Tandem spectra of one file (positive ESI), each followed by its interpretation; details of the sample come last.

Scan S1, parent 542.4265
81.070:8[C6H9+] 83.086:14[C6H11+] 87.044:7[C4H7O2+] 89.060:100[C4H9O2+] 95.086:8[C7H11+] 97.101:18[C7H13+] 99.044:6[C5H7O2+] 109.101:5[C8H13+] 111.117:14[C8H15+] 117.055:42[C5H9O3+] 133.086:72[C6H13O3+] 139.112:8[C9H15O+] 171.138:14[C10H19O2+] 177.112:21[C8H17O4+] 183.138:13[C11H19O2+] 327.201:24[C14H31O8+] 447.346:4 507.389:16[C27H55O8+ loss of H2O + NH3]
Best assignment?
Ion C27H60NO9+, likely [M+NH4]+ of C27H56O9; structure open. RT = 9.5 min

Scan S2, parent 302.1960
84.045:22[C4H6NO+] 93.070:2 95.086:1 98.060:27[C5H8NO+] 99.117:12[C7H15+] 115.039:1 116.071:61[C5H10NO2+ loss of C10H18O3] 127.112:3 144.066:69[C6H10NO3+ loss of C9H18O2] 145.050:1 158.081:51[C7H12NO3+ loss of C8H16O2] 159.065:8[C7H11O4+ loss of C8H17NO] 176.092:100[C7H14NO4+ loss of C8H14O] 242.176:7[C13H24NO3+ loss of C2H4O2] 270.170:9[C14H24NO4+ loss of CH4O] 284.238:1 302.195:10[C15H28NO5+ precursor]
Annotation?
[M+H]+ of C15H27NO5: Glu-C10:0, CCCCCCCCCC(=O)NC(CCC(=O)O)C(=O)O, or an isomer much like it. Likely class: Carboxylic acids and derivatives. RT = 8.5 min

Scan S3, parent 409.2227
93.070:10[C7H9+] 107.086:19[C8H11+] 121.101:14[C9H13+] 185.096:7[C13H13O+] 237.128:7 239.143:8 253.159:10 271.169:7[C18H23O2+ loss of C4H10O5] 281.153:13[C19H21O2+ loss of C3H12O5] 295.169:7[C20H23O2+ loss of C2H10O5] 297.149:10[C19H21O3+ loss of C3H12O4] 299.164:100[C19H23O3+ loss of C3H10O4] 313.179:12[C20H25O3+ loss of C2H8O4] 317.174:16[C19H25O4+ loss of C3H8O3] 323.164:7[C21H23O3+ loss of CH10O4] 341.175:30[C21H25O4+ loss of CH8O3] 359.186:19[C21H27O5+ loss of CH6O2] 377.197:15[C21H29O6+ loss of CH4O]
What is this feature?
Ion C22H33O7+, likely [M+H]+ of C22H32O7; structure open. RT = 7.9 min

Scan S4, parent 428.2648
81.070:40[C6H9+] 93.070:47[C7H9+] 95.086:55[C7H11+] 105.070:29[C8H9+] 107.086:41[C8H11+] 119.086:49[C9H11+] 121.101:32[C9H13+] 131.085:39[C10H11+] 133.101:73[C10H13+] 145.101:40[C11H13+] 147.117:39[C11H15+] 175.112:28[C12H15O+] 201.112:71[C10H17O4+] 287.200:67[C19H27O2+ loss of C3H11NO5] 301.215:34 311.199:39 329.211:100[C21H29O3+ loss of CH9NO4] 347.221:30[C21H31O4+ loss of CH7NO3]
What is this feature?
Composition C22H38NO7+; not identified further. RT = 9.4 min

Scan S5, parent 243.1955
81.070:22[C6H9+ loss of C8H18O3] 83.086:22[C6H11+ loss of C8H16O3] 95.086:53[C7H11+ loss of C7H16O3] 97.101:19[C7H13+ loss of C7H14O3] 109.101:51[C8H13+ loss of C6H14O3] 111.117:10[C8H15+ loss of C6H12O3] 119.086:12[C9H11+ loss of C5H16O3] 123.081:9[C8H11O+ loss of C6H16O2] 123.117:15[C9H15+ loss of C5H12O3] 133.101:16[C10H13+ loss of C4H14O3] 147.117:21[C11H15+ loss of C3H12O3] 149.133:11[C11H17+ loss of C3H10O3] 163.148:11[C12H19+ loss of C2H8O3] 165.164:100[C12H21+ loss of C2H6O3] 189.164:64[C14H21+ loss of 3 H2O] 207.174:59[C14H23O+ loss of 2 H2O] 225.185:13[C14H25O2+ loss of H2O] 243.194:14[C14H27O3+ precursor]
Which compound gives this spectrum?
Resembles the [M+H]+ spectrum of 3-hydroxylauric acid (CCCCCCCCCC(O)CC(=O)O, m/z 217.1798); the precursor differs by +C2H2. Ion C14H27O3+, neutral C14H26O3. Reads as C2H2 more (two carbons and a double bond). Treat the relationship as a lead only. RT = 8.3 min

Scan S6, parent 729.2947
99.044:1 107.049:1 109.101:1 131.086:1 161.096:1 195.063:26[C8H12NaO4+] 213.073:7[C8H14NaO5+] 281.099:40[C12H18NaO6+] 299.110:9[C12H20NaO7+] 367.137:27[C16H24NaO8+] 385.147:10[C16H26NaO9+] 453.174:18[C20H30NaO10+] 471.184:11[C20H32NaO11+] 539.209:10 557.224:4[C26H37O13+ loss of C6H13NaO4] 625.246:7[C28H42NaO14+ loss of C4H8O3] 643.257:5[C28H44NaO15+ loss of C4H6O2] 729.294:100[C32H50NaO17+ precursor]
Best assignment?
Ion C32H50NaO17+, likely [M+Na]+ of C32H50O17; structure open. Likely class: Carboxylic acids and derivatives. RT = 9.4 min.
Candidates for C32H50O17 [M+Na]+, with the chance of each: CC(O)CC(=O)OC(C)CC(=O)OC(C)CC(=O)OC(C)CC(=O)OC(C)CC(=O)OC(C)CC(=O)OC(C)CC(=O)OC(C)CC(=O)O (in silico) (23%) | other (77%)

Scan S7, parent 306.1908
83.049:11[C5H7O+] 95.086:8[C7H11+] 97.065:10[C6H9O+] 99.044:9[C5H7O2+] 107.086:7[C8H11+ loss of C6H17NO6] 111.044:40[C6H7O2+ loss of C8H21NO4] 111.117:11[C8H15+ loss of C6H13NO6] 115.075:29[C6H11O2+ loss of C8H17NO4] 129.055:17[C6H9O3+ loss of C8H19NO3] 129.091:66[C7H13O2+ loss of C7H15NO4] 129.127:9[C8H17O+ loss of C6H11NO5] 143.070:58[C7H11O3+ loss of C7H17NO3] 161.081:100[C7H13O4+ loss of C7H15NO2] 165.091:9[C10H13O2+ loss of C4H15NO4] 166.099:7 169.123:8[C10H17O2+ loss of C4H11NO4] 185.133:7 274.228:7
Best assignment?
Ion C14H28NO6+, likely [M+NH4]+ of C14H24O6; structure open. RT = 9.0 min.
Candidates for C14H24O6 [M+NH4]+, with the chance of each: 6-O-(6-methoxy-6-oxohexyl) 1-O-methyl hexanedioate, COC(=O)CCCCCOC(=O)CCCCC(=O)OC (12%) | other (88%)

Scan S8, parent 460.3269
81.070:13[C6H9+] 85.029:100[C4H5O2+] 89.060:38 93.070:9[C7H9+] 95.086:11[C7H11+] 105.070:9[C8H9+] 109.102:9[C8H13+] 121.065:13[C8H9O+] 133.065:16[C9H9O+] 133.086:31 145.050:12[C6H9O4+] 147.080:16[C10H11O+] 161.096:12[C11H13O+] 175.112:15[C12H15O+] 231.175:10[C16H23O+] 275.200:12 369.229:22 425.289:31[C24H41O6+ loss of H2O + NH3]
Best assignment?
Ion C24H46NO7+, likely [M+NH4]+ of C24H42O7; structure open. RT = 8.8 min

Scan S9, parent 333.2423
81.070:12[C6H9+] 95.049:12[C6H7O+] 95.086:13[C7H11+] 107.085:9[C8H11+] 109.101:9[C8H13+] 115.075:13 121.065:14[C8H9O+] 121.101:9[C9H13+] 131.086:13[C10H11+] 133.101:12[C10H13+] 135.080:100[C9H11O+ loss of C12H22O2] 145.101:17[C11H13+ loss of C10H20O3] 159.117:18[C12H15+ loss of C9H18O3] 187.148:11[C14H19+ loss of C7H14O3] 199.148:28[C15H19+ loss of C6H14O3] 297.220:11 315.232:52[C21H31O2+ loss of H2O] 333.242:61[C21H33O3+ precursor]
Best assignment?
Level 3: related to the [M+H]+ ion of 5-(1,2,4a,5-tetramethyl-7-oxo-3,4,8,8a-tetrahydro-2H-naphthalen-1-yl)-3-methylpentanoic acid, CC1=CC(=O)CC2C1(C)CCC(C)C2(C)CCC(C)CC(=O)O, with +C (+12.0000 Da). Likely C21H32O3, observed as [M+H]+. Treat the relationship as a lead only. RT = 8.8 min

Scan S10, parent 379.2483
79.054:22[C6H7+] 81.070:34[C6H9+] 93.070:43[C7H9+] 95.086:53[C7H11+] 105.070:37[C8H9+] 107.086:42[C8H11+] 119.086:57[C9H11+] 121.101:30[C9H13+] 131.086:45[C10H11+] 133.101:100[C10H13+] 145.101:39[C11H13+] 147.117:37[C11H15+] 159.117:30[C12H15+] 175.112:21[C12H15O+] 287.200:45[C19H27O2+ loss of C3H8O3] 301.216:23[C20H29O2+ loss of C2H6O3] 311.200:27[C21H27O2+ loss of CH8O3] 329.211:39[C21H29O3+ loss of CH6O2]
What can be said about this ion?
Ion C22H35O5+, likely [M+H]+ of C22H34O5; structure open. RT = 9.4 min

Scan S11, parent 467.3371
81.070:26[C6H9+] 93.070:28[C7H9+] 95.086:26[C7H11+] 105.070:26[C8H9+] 107.085:35[C8H11+] 109.065:23[C7H9O+] 109.101:23[C8H13+] 121.101:22[C9H13+] 133.101:23[C10H13+] 145.101:28[C11H13+] 157.101:28[C12H13+] 159.117:24[C12H15+] 161.096:22[C11H13O+] 395.296:30 413.306:36[C27H41O3+ loss of 3 H2O] 431.316:51[C27H43O4+ loss of 2 H2O] 449.324:22 467.339:100[C27H47O6+ precursor]
Which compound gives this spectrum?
Level 4: C27H47O6+. RT = 9.0 min

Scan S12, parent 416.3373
81.070:9[C6H9+] 85.029:94[C4H5O2+] 95.086:9[C7H11+] 99.044:30[C5H7O2+] 121.065:8[C8H9O+] 243.139:9 261.149:12 287.964:20 288.967:25 289.143:14 302.000:10 317.139:7 321.171:7 335.150:10 339.252:11[C20H35O4+ loss of C3H11NO] 349.166:7 367.176:33 416.338:100[C23H46NO5+ precursor]
Identity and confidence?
Composition C23H46NO5+; not identified further. RT = 8.8 min

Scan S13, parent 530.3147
81.070:17[C6H9+] 107.085:19[C8H11+] 111.044:20[C6H7O2+] 127.032:43 138.022:100[C3H8NO3S+] 155.070:27[C8H11O3+] 156.033:92[C3H10NO4S+] 175.148:16[C13H19+] 189.127:22[C13H17O+] 192.033:16[C6H10NO4S+] 217.107:28[C10H17O5+] 235.074:20 321.258:28[C24H33+] 339.269:41[C24H35O+ loss of C3H13NO6S] 427.243:36 476.283:96[C27H42NO4S+ loss of 3 H2O] 486.315:74 494.295:87[C27H44NO5S+ loss of 2 H2O]
What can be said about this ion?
Ion C27H48NO7S+, likely [M+H]+ of C27H47NO7S; structure open. Likely class: Steroids and steroid derivatives. RT = 8.2 min.
Candidates for C27H47NO7S [M+H]+, with the chance of each: CC(CCC(=O)NC(CO)CS(=O)(=O)O)C1CCC2C3C(O)CC4CC(O)CCC4(C)C3CCC12C (in silico) (19%) | CC(CCC(=O)NC(CO)CS(=O)(=O)O)C1CCC2C3CCC4CC(O)CCC4(C)C3CC(O)C12C (12%) | CC(CCC(=O)N(C)CCS(=O)(=O)O)C1CCC2C3C(O)C(O)C4CC(O)CCC4(C)C3CCC12C (4%) | other (65%)

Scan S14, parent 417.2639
93.070:35[C7H9+] 95.086:45[C7H11+] 107.086:70[C8H11+] 109.101:40[C8H13+] 119.086:57[C9H11+] 121.101:53[C9H13+] 125.096:83[C8H13O+] 133.101:51[C10H13+] 145.101:35[C11H13+] 147.117:36[C11H15+] 159.117:43[C12H15+] 161.096:39[C11H13O+] 173.133:35[C13H17+] 189.091:54 243.138:41 335.237:37[C24H31O+ loss of CH6O4] 381.244:100[C25H33O3+ loss of 2 H2O] 399.253:90[C25H35O4+ loss of H2O]
What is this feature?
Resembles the [M+H-H2O]+ spectrum of Gitoxigenin (CC12CCC(O)CC1CCC1C2CCC2(C)C(C3=CC(=O)OC3)C(O)CC12O, m/z 373.2373); the precursor differs by +C2H4O. That gives C25H37O5+. The scaffold is a hypothesis. RT = 8.3 min

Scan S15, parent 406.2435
81.070:27[C6H9+] 83.086:23[C6H11+] 88.022:35 93.070:20[C7H9+] 95.085:28[C7H11+] 97.065:26[C6H9O+] 101.060:25[C5H9O2+] 107.086:23[C8H11+] 111.044:100[C6H7O2+] 115.076:49[C6H11O2+] 119.085:26[C9H11+] 121.101:21[C9H13+] 129.055:69[C6H9O3+] 143.070:56[C7H11O3+] 161.081:81[C7H13O4+] 201.112:86[C10H17O4+] 211.132:28 261.169:21[C13H25O5+ loss of C6H11NO3]
Annotation?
Ion C19H36NO8+, likely [M+NH4]+ of C19H32O8; structure open. RT = 9.2 min

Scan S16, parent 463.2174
81.070:3 87.044:62[C4H7O2+] 93.070:2 101.060:27[C5H9O2+] 105.055:4 105.070:2 107.086:2 119.070:25[C5H11O3+] 145.102:2 155.070:100[C8H11O3+] 173.081:27[C8H13O4+] 187.097:6[C9H15O4+] 191.092:6[C8H15O5+] 205.107:19[C9H17O5+] 241.106:6 259.117:12[C12H19O6+] 291.144:6[C13H23O7+ loss of C8H12O4] 447.348:6
Annotation?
Ion C21H35O11+, likely [M+H]+ of C21H34O11; structure open. Likely class: Carboxylic acids and derivatives. RT = 8.5 min

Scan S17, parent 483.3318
81.070:35[C6H9+] 95.086:9[C7H11+] 107.086:8[C8H11+] 137.133:10[C10H17+] 201.164:7[C15H21+] 211.148:14[C16H19+] 229.159:32[C16H21O+] 265.158:14[C19H21O+] 283.169:23 301.179:10 313.215:8 319.190:56 325.216:7 393.279:24[C27H37O2+ loss of H10O5] 411.289:35[C27H39O3+ loss of H8O4] 429.300:72[C27H41O4+ loss of 3 H2O] 447.310:100[C27H43O5+ loss of 2 H2O] 465.321:38[C27H45O6+ loss of H2O]
Identity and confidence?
Composition C27H47O7+; not identified further. Likely class: Steroids and steroid derivatives. RT = 8.2 min

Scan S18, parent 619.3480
79.054:43[C6H7+] 81.070:58[C6H9+] 91.054:44[C7H7+] 93.070:53[C7H9+] 95.049:54[C6H7O+] 95.086:40[C7H11+] 105.070:55[C8H9+] 107.086:77[C8H11+] 119.086:45[C9H11+] 121.101:43[C9H13+] 131.085:53[C10H11+] 133.101:49[C10H13+] 155.071:78[C8H11O3+] 157.101:43[C12H13+] 159.117:44[C12H15+] 195.101:41[C11H15O3+] 199.148:100[C15H19+] 411.255:55
Best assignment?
Composition C34H51O10+; not identified further. RT = 8.7 min

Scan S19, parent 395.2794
81.070:32[C6H9+] 93.070:19[C7H9+] 95.049:12[C6H7O+] 95.086:17[C7H11+] 107.086:18[C8H11+] 109.065:15[C7H9O+] 121.101:20[C9H13+] 123.080:23[C8H11O+] 131.086:14[C10H11+] 139.112:13[C9H15O+] 145.101:13[C11H13+] 149.096:14[C10H13O+] 163.112:14[C11H15O+] 273.185:37 291.195:74[C18H27O3+ loss of C5H12O2] 305.211:35[C19H29O3+ loss of C4H10O2] 327.171:14 395.280:100[C23H39O5+ precursor]
Best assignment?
Composition C23H39O5+; not identified further. RT = 8.8 min

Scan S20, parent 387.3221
81.070:2 95.086:2 97.076:2 105.070:2 107.086:2 115.087:100[C5H11N2O+] 116.071:9[C5H10NO2+] 119.086:2 121.101:2 133.097:3 141.065:3 157.098:2 171.117:2 333.290:3 351.301:10[C21H39N2O2+ loss of 2 H2O] 369.312:10[C21H41N2O3+ loss of H2O] 370.295:2 387.320:5[C21H43N2O4+ precursor]
Identity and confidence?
Composition C21H43N2O4+; not identified further. Likely class: Carboxylic acids and derivatives. RT = 9.4 min

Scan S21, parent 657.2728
195.063:17[C8H12NaO4+] 209.079:7[C9H14NaO4+] 213.073:3[C8H14NaO5+] 227.090:5[C9H16NaO5+] 281.099:27[C12H18NaO6+] 295.115:18[C13H20NaO6+] 299.110:4[C12H20NaO7+] 313.125:6[C13H22NaO7+] 367.138:15[C16H24NaO8+] 381.152:10[C17H26NaO8+] 385.148:4[C16H26NaO9+] 399.163:10[C17H28NaO9+] 453.170:6 467.192:8[C23H31O10+ loss of C6H15NaO5] 485.200:7[C21H34NaO11+ loss of C8H12O4] 553.224:7[C25H38NaO12+ loss of C4H8O3] 571.238:6 657.272:100[C29H46NaO15+ precursor]
Annotation?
Ion C29H46NaO15+, likely [M+Na]+ of C29H46O15; structure open. Likely class: Carboxylic acids and derivatives. RT = 9.3 min

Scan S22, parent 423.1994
81.070:14[C6H9+] 85.065:10[C5H9O+] 91.054:8[C7H7+] 93.070:11[C7H9+] 95.086:16[C7H11+] 105.070:11[C8H9+] 107.086:12[C8H11+] 109.101:10[C8H13+] 119.086:12[C9H11+] 123.080:8[C8H11O+] 131.086:9[C10H11+] 133.101:9[C10H13+] 135.080:8[C9H11O+] 145.101:12[C11H13+] 157.101:8[C12H13+] 159.117:9[C12H15+] 391.285:8 423.198:100[C20H32NaO8+ precursor]
What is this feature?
Ion C20H32NaO8+, likely [M+Na]+ of C20H32O8; structure open. Another ion of the same compound would help confirm this. RT = 9.5 min

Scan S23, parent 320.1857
81.070:1[C6H9+] 95.086:2[C7H11+] 122.096:2[C8H12N+ loss of C10H14O4] 123.044:15[C7H7O2+ loss of C11H19NO2] 133.028:2[C8H5O2+ loss of C10H21NO2] 135.044:6[C8H7O2+ loss of C10H19NO2] 137.023:7[C7H5O3+ loss of C11H21NO] 150.055:2[C8H8NO2+ loss of C10H18O2] 151.039:4[C8H7O3+ loss of C10H19NO] 162.055:1[C9H8NO2+ loss of C9H18O2] 164.143:5[C11H18N+ loss of C7H8O4] 190.050:8[C10H8NO3+ loss of C8H18O] 191.058:2 204.066:2[C11H10NO3+ loss of C7H16O] 274.180:1[C17H24NO2+ loss of CH2O2] 292.190:2[C17H26NO3+ loss of CO] 302.175:28[C18H24NO3+ loss of H2O] 320.186:100[C18H26NO4+ precursor]
What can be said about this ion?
Ion C18H26NO4+, likely [M+H]+ of C18H25NO4; structure open. RT = 7.9 min

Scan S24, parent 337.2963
81.070:23[C6H9+] 93.070:17[C7H9+] 95.085:18[C7H11+] 107.086:21[C8H11+] 109.101:22[C8H13+] 114.103:18[C5H12N3+] 119.086:24[C9H11+] 133.101:21[C10H13+] 145.101:19[C11H13+ loss of C8H24N4O] 157.101:19[C12H13+ loss of C7H24N4O] 171.117:17[C13H15+ loss of C6H22N4O] 185.133:17[C14H17+ loss of C5H20N4O] 217.123:19 231.138:17 245.154:17 278.248:28[C18H32NO+ loss of CH5N3] 320.269:18 337.296:100[C19H37N4O+ precursor]
Best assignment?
Ion C19H37N4O+; neutral C19H36N4O, RDBE 4; structure open. RT = 8.9 min

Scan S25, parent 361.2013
81.070:12[C6H9+] 93.070:11[C7H9+] 95.086:11[C7H11+] 105.070:8[C8H9+] 107.086:10[C8H11+] 119.086:12[C9H11+] 121.101:9[C9H13+] 129.018:8[C5H5O4+] 131.086:11[C10H11+] 133.101:9[C10H13+] 145.101:8[C11H13+] 157.101:8[C12H13+] 159.117:8[C12H15+] 161.096:11[C11H13O+] 179.107:8[C11H15O2+ loss of C10H14O3] 315.195:11[C20H27O3+ loss of CH2O2] 343.191:9[C21H27O4+ loss of H2O] 361.201:100[C21H29O5+ precursor]
Annotation?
Composition C21H29O5+; not identified further. RT = 8.3 min

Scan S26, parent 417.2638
95.086:56[C7H11+] 105.070:40[C8H9+] 107.086:62[C8H11+] 109.101:48[C8H13+] 119.086:59[C9H11+] 121.101:62[C9H13+] 125.096:87[C8H13O+] 133.101:62[C10H13+] 145.101:39[C11H13+] 157.101:43[C12H13+] 159.117:46[C12H15+] 161.096:41[C11H13O+] 171.117:39[C13H15+] 189.091:50[C12H13O2+] 243.138:42[C16H19O2+ loss of C9H18O3] 335.237:40[C24H31O+ loss of CH6O4] 381.243:100[C25H33O3+ loss of 2 H2O] 399.254:99[C25H35O4+ loss of H2O]
Annotation?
Composition C25H37O5+; not identified further. RT = 9.5 min

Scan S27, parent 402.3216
81.070:4[C6H9+] 85.029:15[C4H5O2+] 99.044:100[C5H7O2+] 107.086:5[C8H11+] 119.085:4[C9H11+] 145.101:4[C11H13+] 163.112:5[C11H15O+] 191.107:8[C12H15O2+] 215.108:4 243.138:4 247.133:4 275.130:5 289.146:5 293.139:5 307.157:5 335.151:7 353.160:8 402.324:47[C22H44NO5+ precursor]
Best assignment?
Composition C22H44NO5+; not identified further. RT = 8.3 min

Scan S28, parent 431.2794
95.086:44[C7H11+] 99.044:100[C5H7O2+] 107.086:47[C8H11+] 109.101:38[C8H13+] 119.086:45[C9H11+] 121.101:51[C9H13+] 125.096:60[C8H13O+] 133.101:52[C10H13+] 151.076:41[C9H11O2+] 161.096:41[C11H13O+] 183.117:38[C14H15+] 189.091:41[C12H13O2+] 197.133:40[C15H17+] 243.138:44[C16H19O2+ loss of C10H20O3] 335.236:42[C24H31O+ loss of C2H8O4] 353.248:43[C24H33O2+ loss of C2H6O3] 381.243:89[C25H33O3+ loss of CH6O2] 413.271:52
What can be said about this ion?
Composition C26H39O5+; not identified further. RT = 9.3 min

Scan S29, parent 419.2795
81.070:38[C6H9+] 93.070:24[C7H9+] 95.086:64[C7H11+] 107.086:49[C8H11+] 109.101:50[C8H13+] 119.086:30[C9H11+] 121.101:55[C9H13+] 123.117:41[C9H15+] 133.101:29[C10H13+] 135.117:26[C10H15+] 159.117:26[C12H15+] 171.117:24[C13H15+] 189.091:28[C12H13O2+] 219.175:100[C15H23O+] 337.252:42[C24H33O+ loss of CH6O4] 365.247:34[C25H33O2+ loss of 3 H2O] 383.259:44[C25H35O3+ loss of 2 H2O] 401.270:46[C25H37O4+ loss of H2O]
What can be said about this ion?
Ion C25H39O5+, likely [M+H]+ of C25H38O5; structure open. Likely class: Prenol lipids. RT = 9.1 min

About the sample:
Source given for the study: environmental samples
Instrument: Q Exactive
Preparation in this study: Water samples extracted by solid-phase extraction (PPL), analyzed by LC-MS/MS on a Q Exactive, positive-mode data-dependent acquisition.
Extract: solid-phase extraction (PPL)
Material: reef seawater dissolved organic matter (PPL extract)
Setting: coral reef, Moorea
Title: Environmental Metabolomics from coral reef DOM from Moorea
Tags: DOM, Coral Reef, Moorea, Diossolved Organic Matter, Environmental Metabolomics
